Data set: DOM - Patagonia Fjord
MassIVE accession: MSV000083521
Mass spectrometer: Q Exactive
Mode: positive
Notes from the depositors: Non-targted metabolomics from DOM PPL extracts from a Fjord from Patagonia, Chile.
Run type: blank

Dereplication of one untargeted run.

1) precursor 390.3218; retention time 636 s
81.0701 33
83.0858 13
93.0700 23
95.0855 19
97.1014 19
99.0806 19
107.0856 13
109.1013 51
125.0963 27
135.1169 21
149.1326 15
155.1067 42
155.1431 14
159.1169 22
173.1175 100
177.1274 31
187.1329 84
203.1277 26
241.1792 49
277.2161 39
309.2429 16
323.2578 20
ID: Ion C21H44NO5+, likely [M+NH4]+ of C21H40O5; structure open.
Peaks: 323.2578 C20H35O3+ loss of CH9NO2 | 309.2429 C19H33O3+ loss of C2H11NO2 | 277.2161 C18H29O2+ loss of C3H15NO3 | 203.1277 C10H19O4+ loss of C11H25NO | 187.1329 C10H19O3+ | 177.1274 C12H17O+ | 173.1175 C9H17O3+ | 159.1169 C12H15+ | 155.1431 C10H19O+ | 155.1067 C9H15O2+ | 149.1326 C11H17+ | 135.1169 C10H15+ | 125.0963 C8H13O+ | 109.1013 C8H13+ | 107.0856 C8H11+ | 99.0806 C6H11O+ | 97.1014 C7H13+ | 95.0855 C7H11+ | 93.0700 C7H9+ | 83.0858 C6H11+ | 81.0701 C6H9+

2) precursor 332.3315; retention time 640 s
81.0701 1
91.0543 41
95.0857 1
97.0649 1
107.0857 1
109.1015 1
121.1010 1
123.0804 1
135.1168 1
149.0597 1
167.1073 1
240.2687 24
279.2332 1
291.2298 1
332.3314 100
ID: The ion is C23H42N+. Likely class: Benzene and substituted derivatives.
Peaks: 332.3314 C23H42N+ (precursor) | 240.2687 C16H34N+ loss of C7H8 | 91.0543 C7H7+

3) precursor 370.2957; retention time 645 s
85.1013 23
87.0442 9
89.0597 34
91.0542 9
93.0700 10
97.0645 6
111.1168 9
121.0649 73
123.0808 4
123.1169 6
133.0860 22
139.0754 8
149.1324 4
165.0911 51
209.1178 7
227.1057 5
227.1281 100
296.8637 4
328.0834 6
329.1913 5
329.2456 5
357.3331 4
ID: Ion C21H40NO4+, likely [M+NH4]+ of C21H36O4; structure open.
Ranked candidates for C21H36O4 [M+NH4]+: CCCCCCC(C)(C)c1ccc(OCCOCCOCCO)cc1 0.29 | not listed 0.71
Peaks: 227.1281 C12H19O4+ loss of C9H21N | 165.0911 C10H13O2+ | 139.0754 C8H11O2+ | 123.1169 C9H15+ | 123.0808 C8H11O+ | 121.0649 C8H9O+ | 111.1168 C8H15+ | 97.0645 C6H9O+ | 93.0700 C7H9+ | 91.0542 C7H7+ | 87.0442 C4H7O2+ | 85.1013 C6H13+

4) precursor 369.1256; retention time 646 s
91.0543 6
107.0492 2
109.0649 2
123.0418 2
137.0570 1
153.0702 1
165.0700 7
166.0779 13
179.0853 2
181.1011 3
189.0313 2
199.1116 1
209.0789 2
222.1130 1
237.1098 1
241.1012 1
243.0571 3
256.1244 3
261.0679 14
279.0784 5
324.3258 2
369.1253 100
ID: Ion C21H22O4P+, likely [M+H]+ of C21H21O4P; structure open.
Peaks: 369.1253 C21H22O4P+ (precursor) | 279.0784 C14H16O4P+ loss of C7H6 | 261.0679 C14H14O3P+ loss of C7H8O | 256.1244 C20H16+• | 241.1012 C19H13+ loss of C2H9O4P | 199.1116 C14H15O+ loss of C7H7O3P | 189.0313 C7H10O4P+ loss of C14H12 | 181.1011 C14H13+ loss of C7H9O4P | 179.0853 C14H11+ loss of C7H11O4P | 166.0779 C13H10+• | 165.0700 C13H9+ | 153.0702 C12H9+ | 109.0649 C7H9O+ | 107.0492 C7H7O+ | 91.0543 C7H7+

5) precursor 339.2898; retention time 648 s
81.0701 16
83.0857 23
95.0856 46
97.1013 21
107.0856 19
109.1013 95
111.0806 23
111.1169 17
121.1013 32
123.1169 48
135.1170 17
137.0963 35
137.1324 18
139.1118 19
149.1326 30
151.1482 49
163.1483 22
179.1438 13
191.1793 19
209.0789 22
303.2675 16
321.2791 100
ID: The ion is C21H39O3+.
Peaks: 321.2791 C21H37O2+ loss of H2O | 303.2675 C21H35O+ loss of 2 H2O | 191.1793 C14H23+ loss of C7H16O3 | 179.1438 C12H19O+ loss of C9H20O2 | 163.1483 C12H19+ loss of C9H20O3 | 151.1482 C11H19+ loss of C10H20O3 | 149.1326 C11H17+ loss of C10H22O3 | 139.1118 C9H15O+ | 137.1324 C10H17+ | 137.0963 C9H13O+ | 135.1170 C10H15+ | 123.1169 C9H15+ | 121.1013 C9H13+ | 111.1169 C8H15+ | 111.0806 C7H11O+ | 109.1013 C8H13+ | 107.0856 C8H11+ | 97.1013 C7H13+ | 95.0856 C7H11+ | 83.0857 C6H11+ | 81.0701 C6H9+

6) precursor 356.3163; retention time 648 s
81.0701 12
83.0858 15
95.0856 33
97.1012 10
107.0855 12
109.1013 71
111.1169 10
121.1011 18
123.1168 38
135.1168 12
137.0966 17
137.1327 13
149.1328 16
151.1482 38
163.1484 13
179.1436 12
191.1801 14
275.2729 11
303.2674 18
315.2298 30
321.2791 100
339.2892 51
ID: Ion C21H42NO3+, likely [M+NH4]+ of C21H38O3; structure open.
Peaks: 339.2892 C21H39O3+ loss of NH3 | 321.2791 C21H37O2+ loss of H2O + NH3 | 275.2729 C20H35+ loss of CH7NO3 | 191.1801 C14H23+ loss of C7H19NO3 | 179.1436 C12H19O+ loss of C9H23NO2 | 163.1484 C12H19+ loss of C9H23NO3 | 151.1482 C11H19+ | 149.1328 C11H17+ | 137.1327 C10H17+ | 137.0966 C9H13O+ | 135.1168 C10H15+ | 123.1168 C9H15+ | 121.1011 C9H13+ | 111.1169 C8H15+ | 109.1013 C8H13+ | 107.0855 C8H11+ | 97.1012 C7H13+ | 95.0856 C7H11+ | 83.0858 C6H11+ | 81.0701 C6H9+

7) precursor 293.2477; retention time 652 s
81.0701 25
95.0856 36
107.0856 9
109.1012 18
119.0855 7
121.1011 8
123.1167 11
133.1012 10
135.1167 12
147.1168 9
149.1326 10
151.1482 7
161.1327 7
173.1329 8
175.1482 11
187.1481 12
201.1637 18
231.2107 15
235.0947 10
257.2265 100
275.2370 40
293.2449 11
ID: Ion C19H33O2+, likely [M+H]+ of C19H32O2; structure open.
Peaks: 293.2449 C19H33O2+ (precursor) | 275.2370 C19H31O+ loss of H2O | 257.2265 C19H29+ loss of 2 H2O | 231.2107 C17H27+ loss of C2H6O2 | 175.1482 C13H19+ loss of C6H14O2 | 161.1327 C12H17+ loss of C7H16O2 | 151.1482 C11H19+ loss of C8H14O2 | 149.1326 C11H17+ loss of C8H16O2 | 147.1168 C11H15+ loss of C8H18O2 | 135.1167 C10H15+ loss of C9H18O2 | 133.1012 C10H13+ loss of C9H20O2 | 123.1167 C9H15+ loss of C10H18O2 | 121.1011 C9H13+ loss of C10H20O2 | 119.0855 C9H11+ loss of C10H22O2 | 109.1012 C8H13+ loss of C11H20O2 | 107.0856 C8H11+ loss of C11H22O2 | 95.0856 C7H11+ loss of C12H22O2 | 81.0701 C6H9+

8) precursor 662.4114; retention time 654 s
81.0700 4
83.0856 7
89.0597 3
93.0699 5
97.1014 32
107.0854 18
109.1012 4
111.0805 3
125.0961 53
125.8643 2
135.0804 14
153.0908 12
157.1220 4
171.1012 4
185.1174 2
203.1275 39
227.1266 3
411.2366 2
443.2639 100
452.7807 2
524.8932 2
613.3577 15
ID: Ion C33H60NO12+, likely [M+NH4]+ of C33H56O12; structure open.
Ranked candidates for C33H56O12 [M+NH4]+: COC(=O)CCCCCCCC(=O)OCC(COC(=O)CCCCCCCC(=O)OC)OC(=O)CCCCCCCC(=O)OC (in silico) 0.17 | not listed 0.83
Peaks: 613.3577 C32H53O11+ loss of CH7NO | 443.2639 C23H39O8+ | 203.1275 C10H19O4+ | 171.1012 C9H15O3+ | 153.0908 C9H13O2+ | 135.0804 C9H11O+ | 125.0961 C8H13O+ | 109.1012 C8H13+ | 107.0854 C8H11+ | 97.1014 C7H13+ | 93.0699 C7H9+ | 83.0856 C6H11+ | 81.0700 C6H9+

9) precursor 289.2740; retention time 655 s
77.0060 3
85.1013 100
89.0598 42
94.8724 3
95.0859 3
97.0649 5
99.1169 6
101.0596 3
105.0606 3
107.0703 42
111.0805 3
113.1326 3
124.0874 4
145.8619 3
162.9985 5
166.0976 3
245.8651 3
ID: Ion C17H37O3+, likely [M+H]+ of C17H36O3; structure open.
Peaks: 107.0703 C4H11O3+ loss of C13H26 | 99.1169 C7H15+ loss of C10H22O3 | 97.0649 C6H9O+ loss of C11H28O2 | 85.1013 C6H13+

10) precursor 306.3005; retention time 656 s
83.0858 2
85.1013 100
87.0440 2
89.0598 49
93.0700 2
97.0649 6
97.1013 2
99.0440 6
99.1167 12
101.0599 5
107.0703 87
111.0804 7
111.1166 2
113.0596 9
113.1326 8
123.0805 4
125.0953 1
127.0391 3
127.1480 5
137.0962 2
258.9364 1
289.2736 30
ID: Ion C17H40NO3+, likely [M+NH4]+ of C17H36O3; structure open. Likely class: Organooxygen compounds.
Ranked candidates for C17H36O3 [M+NH4]+: 2-(2-tridecoxyethoxy)ethanol, CCCCCCCCCCCCCOCCOCCO 0.16 | 2-[2-(11-methyldodecoxy)ethoxy]ethanol, CC(C)CCCCCCCCCCOCCOCCO 0.08 | CCC(C)CCCCCCCCCOCCOCCO (in silico) 0.03 | not listed 0.73
Peaks: 289.2736 C17H37O3+ loss of NH3 | 127.1480 C9H19+ loss of C8H21NO3 | 113.1326 C8H17+ loss of C9H23NO3 | 111.0804 C7H11O+ loss of C10H29NO2 | 107.0703 C4H11O3+ loss of C13H29N | 101.0599 C5H9O2+ | 99.1167 C7H15+ | 97.0649 C6H9O+ | 85.1013 C6H13+

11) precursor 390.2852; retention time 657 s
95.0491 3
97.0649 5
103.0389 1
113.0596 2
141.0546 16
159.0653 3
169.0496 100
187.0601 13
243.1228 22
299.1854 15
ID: Ion C20H40NO6+, likely [M+NH4]+ of C20H36O6; structure open.
Peaks: 187.0601 C8H11O5+ | 169.0496 C8H9O4+ | 141.0546 C7H9O3+ | 97.0649 C6H9O+

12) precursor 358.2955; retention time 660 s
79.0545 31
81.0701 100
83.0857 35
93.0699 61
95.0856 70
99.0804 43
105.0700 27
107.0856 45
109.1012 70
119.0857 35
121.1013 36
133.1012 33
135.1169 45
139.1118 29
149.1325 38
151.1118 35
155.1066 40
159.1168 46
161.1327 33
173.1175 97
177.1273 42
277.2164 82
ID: Best ion formula, uncertain: C20H40NO4+.
Peaks: 277.2164 C18H29O2+ loss of C2H11NO2 | 177.1273 C12H17O+ loss of C8H23NO3 | 173.1175 C9H17O3+ loss of C11H23NO | 161.1327 C12H17+ loss of C8H23NO4 | 159.1168 C12H15+ loss of C8H25NO4 | 155.1066 C9H15O2+ | 151.1118 C10H15O+ | 149.1325 C11H17+ | 139.1118 C9H15O+ | 135.1169 C10H15+ | 133.1012 C10H13+ | 121.1013 C9H13+ | 119.0857 C9H11+ | 109.1012 C8H13+ | 107.0856 C8H11+ | 105.0700 C8H9+ | 99.0804 C6H11O+ | 95.0856 C7H11+ | 93.0699 C7H9+ | 83.0857 C6H11+ | 81.0701 C6H9+ | 79.0545 C6H7+

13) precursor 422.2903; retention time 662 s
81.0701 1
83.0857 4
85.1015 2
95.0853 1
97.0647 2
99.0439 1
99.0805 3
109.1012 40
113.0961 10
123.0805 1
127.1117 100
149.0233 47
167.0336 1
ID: Best ion formula, uncertain: C24H40NO5+.
Peaks: 149.0233 C8H5O3+ | 127.1117 C8H15O+ | 113.0961 C7H13O+ | 109.1012 C8H13+

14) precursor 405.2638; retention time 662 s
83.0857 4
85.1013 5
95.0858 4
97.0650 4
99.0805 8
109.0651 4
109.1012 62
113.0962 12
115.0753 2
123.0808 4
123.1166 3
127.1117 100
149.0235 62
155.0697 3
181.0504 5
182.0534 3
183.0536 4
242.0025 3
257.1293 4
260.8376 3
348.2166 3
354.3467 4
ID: Ion C24H37O5+, likely [M+H]+ of C24H36O5; structure open.
Peaks: 181.0504 C9H9O4+ | 149.0235 C8H5O3+ | 127.1117 C8H15O+ | 123.0808 C8H11O+ | 113.0962 C7H13O+ | 109.1012 C8H13+ | 109.0651 C7H9O+ | 99.0805 C6H11O+ | 97.0650 C6H9O+ | 85.1013 C6H13+ | 83.0857 C6H11+

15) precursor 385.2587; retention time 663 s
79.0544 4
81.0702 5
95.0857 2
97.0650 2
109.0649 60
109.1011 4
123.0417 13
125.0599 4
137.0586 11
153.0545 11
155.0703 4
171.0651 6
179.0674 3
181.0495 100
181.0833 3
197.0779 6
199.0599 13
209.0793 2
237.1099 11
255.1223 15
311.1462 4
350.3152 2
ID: Ion C21H37O6+, likely [M+H]+ of C21H36O6; structure open.
Ranked candidates for C21H36O6 [M+H]+: tributyl cyclohexane-1,2,3-tricarboxylate, CCCCOC(=O)C1CCCC(C(=O)OCCCC)C1C(=O)OCCCC 0.22 | tributyl cyclohexane-1,2,4-tricarboxylate, CCCCOC(=O)C1CCC(C(=O)OCCCC)C(C(=O)OCCCC)C1 0.15 | tris(2-methylpropyl) cyclohexane-1,2,3-tricarboxylate, CC(C)COC(=O)C1CCCC(C(=O)OCC(C)C)C1C(=O)OCC(C)C 0.09 | tributyl cyclohexane-1,3,5-tricarboxylate, CCCCOC(=O)C1CC(C(=O)OCCCC)CC(C(=O)OCCCC)C1 0.06 | tris(2-methylpropyl) cyclohexane-1,2,4-tricarboxylate, CC(C)COC(=O)C1CCC(C(=O)OCC(C)C)C(C(=O)OCC(C)C)C1 0.06 | not listed 0.42
Peaks: 255.1223 C13H19O5+ loss of C8H18O | 199.0599 C9H11O5+ loss of C12H26O | 181.0495 C9H9O4+ | 171.0651 C8H11O4+ | 155.0703 C8H11O3+ | 153.0545 C8H9O3+ | 109.0649 C7H9O+ | 81.0702 C6H9+

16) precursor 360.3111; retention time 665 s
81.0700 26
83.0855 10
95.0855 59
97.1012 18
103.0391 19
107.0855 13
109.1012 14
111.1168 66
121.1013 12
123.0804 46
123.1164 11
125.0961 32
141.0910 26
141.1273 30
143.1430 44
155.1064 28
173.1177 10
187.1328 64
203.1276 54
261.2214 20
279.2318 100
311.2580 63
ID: Ion C20H42NO4+, likely [M+NH4]+ of C20H38O4; structure open.
Peaks: 311.2580 C19H35O3+ loss of CH7NO | 279.2318 C18H31O2+ loss of C2H11NO2 | 261.2214 C18H29O+ loss of C2H13NO3 | 203.1276 C10H19O4+ loss of C10H23N | 187.1328 C10H19O3+ loss of C10H23NO | 173.1177 C9H17O3+ loss of C11H25NO | 155.1064 C9H15O2+ | 143.1430 C9H19O+ | 141.1273 C9H17O+ | 141.0910 C8H13O2+ | 125.0961 C8H13O+ | 123.1164 C9H15+ | 123.0804 C8H11O+ | 121.1013 C9H13+ | 111.1168 C8H15+ | 109.1012 C8H13+ | 107.0855 C8H11+ | 103.0391 C4H7O3+ | 97.1012 C7H13+ | 95.0855 C7H11+ | 83.0855 C6H11+ | 81.0700 C6H9+

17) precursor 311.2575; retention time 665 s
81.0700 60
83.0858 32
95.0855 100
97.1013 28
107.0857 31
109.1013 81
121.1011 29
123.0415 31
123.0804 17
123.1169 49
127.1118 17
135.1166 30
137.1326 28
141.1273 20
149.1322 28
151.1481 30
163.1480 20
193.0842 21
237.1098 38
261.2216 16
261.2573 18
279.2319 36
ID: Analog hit: FA 16:1 methyl ester | [M+H]+ | delta +42.0106 | +C2H2O. Likely C19H34O3, observed as [M+H]+. The scaffold is a hypothesis. Co-elutes with 16, which gives this ion as a fragment: possibly formed in the source.
Peaks: 279.2319 C18H31O2+ loss of CH4O | 261.2216 C18H29O+ loss of CH6O2 | 163.1480 C12H19+ loss of C7H16O3 | 149.1322 C11H17+ loss of C8H18O3 | 137.1326 C10H17+ loss of C9H18O3 | 135.1166 C10H15+ loss of C9H20O3 | 127.1118 C8H15O+ loss of C11H20O2 | 123.1169 C9H15+ loss of C10H20O3 | 123.0804 C8H11O+ loss of C11H24O2 | 121.1011 C9H13+ loss of C10H22O3 | 109.1013 C8H13+ | 107.0857 C8H11+ | 97.1013 C7H13+ | 95.0855 C7H11+ | 83.0858 C6H11+ | 81.0700 C6H9+

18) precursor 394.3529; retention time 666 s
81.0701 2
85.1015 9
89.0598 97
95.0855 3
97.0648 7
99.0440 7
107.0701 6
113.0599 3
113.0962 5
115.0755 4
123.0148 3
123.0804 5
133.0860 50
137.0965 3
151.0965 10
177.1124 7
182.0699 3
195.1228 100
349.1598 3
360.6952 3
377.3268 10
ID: Ion C21H48NO5+, likely [M+NH4]+ of C21H44O5; structure open.
Ranked candidates for C21H44O5 [M+NH4]+: 2-[2-[2-(2-tridecoxyethoxy)ethoxy]ethoxy]ethanol, CCCCCCCCCCCCCOCCOCCOCCOCCO 0.13 | 2-[2-[2-(2-tridecan-7-yloxyethoxy)ethoxy]ethoxy]ethanol, CCCCCCC(CCCCCC)OCCOCCOCCOCCO 0.06 | CCCCCCCCCCCC(C)OCCOCCOCCOCCO (in silico) 0.04 | not listed 0.77
Peaks: 377.3268 C21H45O5+ loss of NH3 | 195.1228 C8H19O5+ loss of C13H29N | 151.0965 C6H15O4+ | 123.0804 C8H11O+ | 115.0755 C6H11O2+ | 113.0962 C7H13O+ | 107.0701 C4H11O3+ | 99.0440 C5H7O2+ | 97.0648 C6H9O+ | 85.1015 C6H13+

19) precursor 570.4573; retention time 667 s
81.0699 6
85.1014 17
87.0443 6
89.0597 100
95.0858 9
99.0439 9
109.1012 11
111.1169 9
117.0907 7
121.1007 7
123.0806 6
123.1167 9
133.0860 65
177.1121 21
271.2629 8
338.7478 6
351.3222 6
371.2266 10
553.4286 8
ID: Ion C29H64NO9+, likely [M+NH4]+ of C29H60O9; structure open.
Ranked candidates for C29H60O9 [M+NH4]+: CCCCCCCCCCCCCOCCOCCOCCOCCOCCOCCOCCOCCO 0.30 | CC(C)CCCCCCCCCCOCCOCCOCCOCCOCCOCCOCCOCCO 0.07 | not listed 0.63
Peaks: 271.2629 C17H35O2+ | 177.1121 C8H17O4+ | 133.0860 C6H13O3+ | 123.1167 C9H15+ | 123.0806 C8H11O+ | 121.1007 C9H13+ | 117.0907 C6H13O2+ | 111.1169 C8H15+ | 109.1012 C8H13+ | 99.0439 C5H7O2+ | 95.0858 C7H11+ | 89.0597 C4H9O2+ | 87.0443 C4H7O2+ | 85.1014 C6H13+ | 81.0699 C6H9+

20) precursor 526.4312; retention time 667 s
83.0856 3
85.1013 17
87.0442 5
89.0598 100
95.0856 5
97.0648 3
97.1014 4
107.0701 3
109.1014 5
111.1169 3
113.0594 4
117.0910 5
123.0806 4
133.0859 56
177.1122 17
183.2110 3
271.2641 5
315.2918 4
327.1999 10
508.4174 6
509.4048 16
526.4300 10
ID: Ion C27H60NO8+, likely [M+NH4]+ of C27H56O8; structure open.
Ranked candidates for C27H56O8 [M+NH4]+: CCCCCCCCCCCCCOCCOCCOCCOCCOCCOCCOCCO 0.19 | CCCCCCCCCCCC(C)OCCOCCOCCOCCOCCOCCOCCO (in silico) 0.10 | not listed 0.71
Peaks: 526.4300 C27H60NO8+ (precursor) | 509.4048 C27H57O8+ loss of NH3 | 271.2641 C17H35O2+ | 117.0910 C6H13O2+ | 109.1014 C8H13+ | 97.1014 C7H13+ | 95.0856 C7H11+ | 87.0442 C4H7O2+ | 85.1013 C6H13+

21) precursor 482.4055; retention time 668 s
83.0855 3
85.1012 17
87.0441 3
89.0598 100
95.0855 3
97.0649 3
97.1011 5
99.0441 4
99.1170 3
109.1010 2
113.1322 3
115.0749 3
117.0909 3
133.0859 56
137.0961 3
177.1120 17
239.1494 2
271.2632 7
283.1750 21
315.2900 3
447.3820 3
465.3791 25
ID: Ion C25H56NO7+, likely [M+NH4]+ of C25H52O7; structure open.
Ranked candidates for C25H52O7 [M+NH4]+: CCCCCCCCCCCCCOCCOCCOCCOCCOCCOCCO 0.30 | CC(C)CCCCCCCCCCOCCOCCOCCOCCOCCOCCO 0.09 | not listed 0.61
Peaks: 465.3791 C25H53O7+ loss of NH3 | 283.1750 C12H27O7+ loss of C13H29N | 97.1011 C7H13+ | 85.1012 C6H13+

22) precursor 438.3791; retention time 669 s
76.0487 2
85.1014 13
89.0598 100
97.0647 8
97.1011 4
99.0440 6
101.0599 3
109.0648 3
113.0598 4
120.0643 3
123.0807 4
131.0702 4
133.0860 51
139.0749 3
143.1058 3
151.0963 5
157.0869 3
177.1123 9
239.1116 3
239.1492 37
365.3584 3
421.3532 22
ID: Ion C23H52NO6+, likely [M+NH4]+ of C23H48O6; structure open.
Ranked candidates for C23H48O6 [M+NH4]+: 2-[2-[2-[2-(2-tridecoxyethoxy)ethoxy]ethoxy]ethoxy]ethanol, CCCCCCCCCCCCCOCCOCCOCCOCCOCCO 0.30 | not listed 0.70
Peaks: 421.3532 C23H49O6+ loss of NH3 | 239.1492 C10H23O6+ loss of C13H29N | 151.0963 C6H15O4+ | 131.0702 C6H11O3+ | 123.0807 C8H11O+ | 113.0598 C6H9O2+ | 99.0440 C5H7O2+ | 97.0647 C6H9O+ | 85.1014 C6H13+

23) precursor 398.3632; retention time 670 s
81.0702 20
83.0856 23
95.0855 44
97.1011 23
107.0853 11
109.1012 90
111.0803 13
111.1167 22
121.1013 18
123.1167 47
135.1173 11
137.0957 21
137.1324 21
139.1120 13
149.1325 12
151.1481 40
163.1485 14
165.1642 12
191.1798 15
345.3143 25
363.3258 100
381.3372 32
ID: The ion is C24H48NO3+.
Peaks: 381.3372 C24H45O3+ loss of NH3 | 363.3258 C24H43O2+ loss of H2O + NH3 | 191.1798 C14H23+ | 165.1642 C12H21+ | 163.1485 C12H19+ | 151.1481 C11H19+ | 149.1325 C11H17+ | 139.1120 C9H15O+ | 137.1324 C10H17+ | 137.0957 C9H13O+ | 135.1173 C10H15+ | 123.1167 C9H15+ | 121.1013 C9H13+ | 111.1167 C8H15+ | 111.0803 C7H11O+ | 109.1012 C8H13+ | 107.0853 C8H11+ | 97.1011 C7H13+ | 95.0855 C7H11+ | 83.0856 C6H11+ | 81.0702 C6H9+

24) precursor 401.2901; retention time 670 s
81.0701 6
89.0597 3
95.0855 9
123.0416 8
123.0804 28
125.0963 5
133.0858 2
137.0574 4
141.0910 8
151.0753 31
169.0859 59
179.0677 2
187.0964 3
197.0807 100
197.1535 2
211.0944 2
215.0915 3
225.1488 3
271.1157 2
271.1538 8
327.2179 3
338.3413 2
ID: Ion C22H41O6+, likely [M+H]+ of C22H40O6; structure open.
Peaks: 271.1538 C14H23O5+ loss of C8H18O | 197.0807 C10H13O4+ | 169.0859 C9H13O3+ | 151.0753 C9H11O2+ | 141.0910 C8H13O2+ | 125.0963 C8H13O+ | 123.0804 C8H11O+ | 95.0855 C7H11+ | 81.0701 C6H9+

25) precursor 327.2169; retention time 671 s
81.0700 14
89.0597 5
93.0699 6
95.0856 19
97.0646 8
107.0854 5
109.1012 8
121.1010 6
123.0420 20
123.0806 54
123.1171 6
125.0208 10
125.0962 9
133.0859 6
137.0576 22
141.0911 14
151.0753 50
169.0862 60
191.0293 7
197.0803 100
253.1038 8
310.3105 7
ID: Ion C18H31O5+, likely [M+H]+ of C18H30O5; structure open.
Peaks: 197.0803 C10H13O4+ loss of C8H18O | 169.0862 C9H13O3+ loss of C9H18O2 | 151.0753 C9H11O2+ loss of C9H20O3 | 141.0911 C8H13O2+ loss of C10H18O3 | 125.0962 C8H13O+ | 123.1171 C9H15+ | 123.0806 C8H11O+ | 121.1010 C9H13+ | 109.1012 C8H13+ | 107.0854 C8H11+ | 97.0646 C6H9O+ | 95.0856 C7H11+ | 93.0699 C7H9+ | 81.0700 C6H9+
